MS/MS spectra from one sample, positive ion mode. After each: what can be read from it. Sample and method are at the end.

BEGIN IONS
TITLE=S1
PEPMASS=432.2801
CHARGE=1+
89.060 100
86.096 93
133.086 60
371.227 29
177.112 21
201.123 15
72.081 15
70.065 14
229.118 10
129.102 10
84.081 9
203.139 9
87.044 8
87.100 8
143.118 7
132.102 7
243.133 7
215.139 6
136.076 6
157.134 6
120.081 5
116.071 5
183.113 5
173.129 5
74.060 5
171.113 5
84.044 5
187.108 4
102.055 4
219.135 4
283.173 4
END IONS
The ion is C18H42NO10+. Retention 146 s.
Peak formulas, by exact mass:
  371.227 C16H35O9+
  177.112 C8H17O4+
  133.086 C6H13O3+
  89.060 C4H9O2+
  87.044 C4H7O2+

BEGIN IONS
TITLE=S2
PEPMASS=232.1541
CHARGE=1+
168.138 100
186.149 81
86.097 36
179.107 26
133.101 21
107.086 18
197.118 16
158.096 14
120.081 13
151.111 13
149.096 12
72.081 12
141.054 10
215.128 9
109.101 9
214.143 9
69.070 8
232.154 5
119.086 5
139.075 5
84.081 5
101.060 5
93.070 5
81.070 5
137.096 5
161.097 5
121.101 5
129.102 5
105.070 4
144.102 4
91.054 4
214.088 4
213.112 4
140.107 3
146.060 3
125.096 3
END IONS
The ion is C11H22NO4+. Retention 136 s.
Peak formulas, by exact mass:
  232.154 C11H22NO4+ (precursor)
  215.128 C11H19O4+
  214.143 C11H20NO3+
  197.118 C11H17O3+
  186.149 C10H20NO2+
  179.107 C11H15O2+
  168.138 C10H18NO+
  161.097 C11H13O+
  151.111 C10H15O+
  149.096 C10H13O+
  144.102 C7H14NO2+
  139.075 C8H11O2+
  137.096 C9H13O+
  133.101 C10H13+
  121.101 C9H13+
  120.081 C8H10N+
  119.086 C9H11+
  109.101 C8H13+
  107.086 C8H11+
  105.070 C8H9+
  101.060 C5H9O2+
  93.070 C7H9+
  86.097 C5H12N+
  84.081 C5H10N+
  81.070 C6H9+
  72.081 C4H10N+
  69.070 C5H9+

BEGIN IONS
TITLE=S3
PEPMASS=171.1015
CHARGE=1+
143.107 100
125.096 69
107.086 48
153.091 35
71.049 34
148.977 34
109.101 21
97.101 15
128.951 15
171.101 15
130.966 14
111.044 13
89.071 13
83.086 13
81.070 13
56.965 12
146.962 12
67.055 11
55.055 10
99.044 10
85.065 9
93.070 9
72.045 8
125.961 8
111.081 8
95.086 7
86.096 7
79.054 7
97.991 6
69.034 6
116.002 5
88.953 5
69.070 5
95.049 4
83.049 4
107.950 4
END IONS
The ion is C9H15O3+. Retention 154 s.
Peak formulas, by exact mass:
  171.101 C9H15O3+ (precursor)
  153.091 C9H13O2+
  143.107 C8H15O2+
  125.096 C8H13O+
  111.081 C7H11O+
  111.044 C6H7O2+
  109.101 C8H13+
  107.086 C8H11+
  99.044 C5H7O2+
  97.101 C7H13+
  95.086 C7H11+
  95.049 C6H7O+
  93.070 C7H9+
  85.065 C5H9O+
  83.086 C6H11+
  83.049 C5H7O+
  81.070 C6H9+
  79.054 C6H7+
  71.049 C4H7O+
  69.070 C5H9+
  69.034 C4H5O+
  67.055 C5H7+
  55.055 C4H7+

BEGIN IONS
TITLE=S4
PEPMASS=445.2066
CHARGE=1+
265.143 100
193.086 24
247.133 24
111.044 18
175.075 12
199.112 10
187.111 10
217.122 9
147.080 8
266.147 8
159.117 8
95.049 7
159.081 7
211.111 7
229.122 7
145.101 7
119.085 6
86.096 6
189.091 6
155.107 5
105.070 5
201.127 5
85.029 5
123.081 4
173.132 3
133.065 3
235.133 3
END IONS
C21H32O10, [M+H]+, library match (level 2). SMILES CC(C=CC1(O)C2(C)COC1(C)CC(OC1OC(CO)C(O)C(O)C1O)C2)=CC(=O)O No standard was run, so an isomer is possible. Retention 155 s.
Peak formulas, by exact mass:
  265.143 C15H21O4+
  247.133 C15H19O3+
  229.122 C15H17O2+
  217.122 C14H17O2+
  211.111 C15H15O+
  201.127 C14H17O+
  199.112 C14H15O+
  193.086 C11H13O3+
  189.091 C12H13O2+
  187.111 C13H15O+
  175.075 C11H11O2+
  173.132 C13H17+
  159.117 C12H15+
  159.081 C11H11O+
  147.080 C10H11O+
  145.101 C11H13+
  133.065 C9H9O+
  123.081 C8H11O+
  119.085 C9H11+
  111.044 C6H7O2+
  105.070 C8H9+
  95.049 C6H7O+
  85.029 C4H5O2+

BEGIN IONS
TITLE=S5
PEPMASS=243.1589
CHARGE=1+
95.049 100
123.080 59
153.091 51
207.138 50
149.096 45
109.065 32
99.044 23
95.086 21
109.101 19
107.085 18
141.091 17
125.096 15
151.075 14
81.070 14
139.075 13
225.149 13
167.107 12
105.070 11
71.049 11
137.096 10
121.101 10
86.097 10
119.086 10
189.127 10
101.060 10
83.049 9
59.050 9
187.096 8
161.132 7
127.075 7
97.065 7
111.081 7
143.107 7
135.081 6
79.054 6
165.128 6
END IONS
Best formula C13H22O4 as [M+H]+; not identified further. Retention 143 s.
Peak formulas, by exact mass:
  225.149 C13H21O3+
  207.138 C13H19O2+
  189.127 C13H17O+
  187.096 C9H15O4+
  167.107 C10H15O2+
  165.128 C11H17O+
  161.132 C12H17+
  153.091 C9H13O2+
  149.096 C10H13O+
  143.107 C8H15O2+
  141.091 C8H13O2+
  139.075 C8H11O2+
  137.096 C9H13O+
  127.075 C7H11O2+
  125.096 C8H13O+
  123.080 C8H11O+
  121.101 C9H13+
  119.086 C9H11+
  111.081 C7H11O+
  109.101 C8H13+
  109.065 C7H9O+
  107.085 C8H11+
  105.070 C8H9+
  101.060 C5H9O2+
  99.044 C5H7O2+
  97.065 C6H9O+
  95.086 C7H11+
  95.049 C6H7O+
  83.049 C5H7O+
  81.070 C6H9+
  79.054 C6H7+
  71.049 C4H7O+
  59.050 C3H7O+

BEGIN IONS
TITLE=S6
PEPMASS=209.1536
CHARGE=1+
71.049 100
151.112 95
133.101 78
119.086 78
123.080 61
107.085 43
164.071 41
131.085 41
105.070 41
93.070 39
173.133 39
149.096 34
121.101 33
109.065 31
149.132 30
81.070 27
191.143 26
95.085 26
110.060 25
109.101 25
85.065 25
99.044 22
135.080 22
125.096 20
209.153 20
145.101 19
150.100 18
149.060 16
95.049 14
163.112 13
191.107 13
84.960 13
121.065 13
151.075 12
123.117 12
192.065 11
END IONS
The ion is C13H21O2+. Retention 144 s.
Peak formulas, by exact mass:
  209.153 C13H21O2+ (precursor)
  191.143 C13H19O+
  173.133 C13H17+
  163.112 C11H15O+
  151.112 C10H15O+
  151.075 C9H11O2+
  149.132 C11H17+
  149.096 C10H13O+
  145.101 C11H13+
  135.080 C9H11O+
  133.101 C10H13+
  131.085 C10H11+
  125.096 C8H13O+
  123.117 C9H15+
  123.080 C8H11O+
  121.101 C9H13+
  121.065 C8H9O+
  119.086 C9H11+
  109.101 C8H13+
  109.065 C7H9O+
  107.085 C8H11+
  105.070 C8H9+
  99.044 C5H7O2+
  95.085 C7H11+
  95.049 C6H7O+
  93.070 C7H9+
  85.065 C5H9O+
  81.070 C6H9+
  71.049 C4H7O+

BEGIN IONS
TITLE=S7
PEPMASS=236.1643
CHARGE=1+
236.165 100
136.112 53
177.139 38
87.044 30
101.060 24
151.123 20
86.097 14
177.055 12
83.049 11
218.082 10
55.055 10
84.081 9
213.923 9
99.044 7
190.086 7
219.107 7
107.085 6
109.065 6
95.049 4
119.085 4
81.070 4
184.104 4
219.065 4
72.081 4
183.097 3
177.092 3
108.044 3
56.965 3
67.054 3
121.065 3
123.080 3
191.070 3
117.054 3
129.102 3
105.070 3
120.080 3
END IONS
The ion is C14H22NO2+. Retention 145 s.
Peak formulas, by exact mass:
  236.165 C14H22NO2+ (precursor)
  177.092 C11H13O2+
  136.112 C9H14N+
  123.080 C8H11O+
  121.065 C8H9O+
  120.080 C8H10N+
  119.085 C9H11+
  109.065 C7H9O+
  108.044 C6H6NO+
  107.085 C8H11+
  105.070 C8H9+
  101.060 C5H9O2+
  99.044 C5H7O2+
  95.049 C6H7O+
  87.044 C4H7O2+
  86.097 C5H12N+
  84.081 C5H10N+
  83.049 C5H7O+
  81.070 C6H9+
  72.081 C4H10N+
  67.054 C5H7+
  55.055 C4H7+

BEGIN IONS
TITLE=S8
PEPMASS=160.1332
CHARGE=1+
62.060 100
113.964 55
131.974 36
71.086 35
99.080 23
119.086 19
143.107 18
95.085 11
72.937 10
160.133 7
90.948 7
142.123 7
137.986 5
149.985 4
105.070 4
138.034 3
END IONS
The ion is C8H18NO2+. Class: Organonitrogen compounds. Retention 140 s.
Peak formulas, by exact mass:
  160.133 C8H18NO2+ (precursor)
  143.107 C8H15O2+
  142.123 C8H16NO+
  99.080 C6H11O+
  95.085 C7H11+
  71.086 C5H11+
  62.060 C2H8NO+

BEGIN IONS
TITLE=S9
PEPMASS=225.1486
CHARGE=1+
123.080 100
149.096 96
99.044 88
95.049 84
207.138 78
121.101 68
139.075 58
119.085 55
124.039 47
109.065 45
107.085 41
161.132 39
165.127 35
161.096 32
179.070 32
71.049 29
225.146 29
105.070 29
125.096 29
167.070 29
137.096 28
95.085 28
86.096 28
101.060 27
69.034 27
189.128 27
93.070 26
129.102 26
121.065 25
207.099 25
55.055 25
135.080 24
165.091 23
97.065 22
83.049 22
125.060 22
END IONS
Level 4: C13H21O3+. Retention 143 s.
Peak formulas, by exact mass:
  225.146 C13H21O3+ (precursor)
  207.138 C13H19O2+
  189.128 C13H17O+
  167.070 C9H11O3+
  165.127 C11H17O+
  165.091 C10H13O2+
  161.132 C12H17+
  161.096 C11H13O+
  149.096 C10H13O+
  139.075 C8H11O2+
  137.096 C9H13O+
  135.080 C9H11O+
  125.096 C8H13O+
  125.060 C7H9O2+
  123.080 C8H11O+
  121.101 C9H13+
  121.065 C8H9O+
  119.085 C9H11+
  109.065 C7H9O+
  107.085 C8H11+
  105.070 C8H9+
  101.060 C5H9O2+
  99.044 C5H7O2+
  97.065 C6H9O+
  95.085 C7H11+
  95.049 C6H7O+
  93.070 C7H9+
  83.049 C5H7O+
  71.049 C4H7O+
  69.034 C4H5O+
  55.055 C4H7+

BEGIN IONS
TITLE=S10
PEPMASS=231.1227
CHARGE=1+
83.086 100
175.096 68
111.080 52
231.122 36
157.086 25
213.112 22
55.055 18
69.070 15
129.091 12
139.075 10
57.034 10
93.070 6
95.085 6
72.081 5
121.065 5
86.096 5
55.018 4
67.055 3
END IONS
The ion is C11H19O5+. Retention 148 s.
Peak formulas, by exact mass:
  231.122 C11H19O5+ (precursor)
  213.112 C11H17O4+
  175.096 C8H15O4+
  157.086 C8H13O3+
  139.075 C8H11O2+
  129.091 C7H13O2+
  121.065 C8H9O+
  111.080 C7H11O+
  95.085 C7H11+
  93.070 C7H9+
  83.086 C6H11+
  69.070 C5H9+
  57.034 C3H5O+
  55.055 C4H7+
Structure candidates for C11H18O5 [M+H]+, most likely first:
  8-(oxiran-2-ylmethoxy)-8-oxooctanoic acid, O=C(O)CCCCCCC(=O)OCC1CO1 24%
  O=C1CCCCCCC(=O)OC(CO)CO1 (in silico) 3%
  other 73%

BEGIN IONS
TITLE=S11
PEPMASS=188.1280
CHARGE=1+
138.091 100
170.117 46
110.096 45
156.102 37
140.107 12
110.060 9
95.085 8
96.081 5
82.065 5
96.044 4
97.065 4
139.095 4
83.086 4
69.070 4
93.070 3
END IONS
Likely formula C9H17NO3 ([M+H]+, ion C9H18NO3+). Retention 147 s.
Peak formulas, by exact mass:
  170.117 C9H16NO2+
  156.102 C8H14NO2+
  140.107 C8H14NO+
  138.091 C8H12NO+
  110.096 C7H12N+
  110.060 C6H8NO+
  96.081 C6H10N+
  96.044 C5H6NO+
  95.085 C7H11+
  82.065 C5H8N+

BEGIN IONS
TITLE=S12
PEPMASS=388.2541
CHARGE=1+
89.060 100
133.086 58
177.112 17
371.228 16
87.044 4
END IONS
[M+NH4]+ of C16H34O9: Octaethylene glycol, OCCOCCOCCOCCOCCOCCOCCOCCO. Class: Organooxygen compounds. Retention 147 s.
Peak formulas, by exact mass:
  371.228 C16H35O9+
  177.112 C8H17O4+
  133.086 C6H13O3+
  89.060 C4H9O2+
Structure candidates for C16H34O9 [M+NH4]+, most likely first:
  Octaethylene glycol, OCCOCCOCCOCCOCCOCCOCCOCCO 90%
  other 10%

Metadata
Organism or sample type: Homo sapiens
Acquired on: Q Exactive
Study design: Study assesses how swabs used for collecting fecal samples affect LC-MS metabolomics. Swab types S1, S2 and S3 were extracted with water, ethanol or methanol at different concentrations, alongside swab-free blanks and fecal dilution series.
Sample metadata: method: C18 RP-UHPLC Q Exactive positive; material: feces; dose: 10 mg feces
Project: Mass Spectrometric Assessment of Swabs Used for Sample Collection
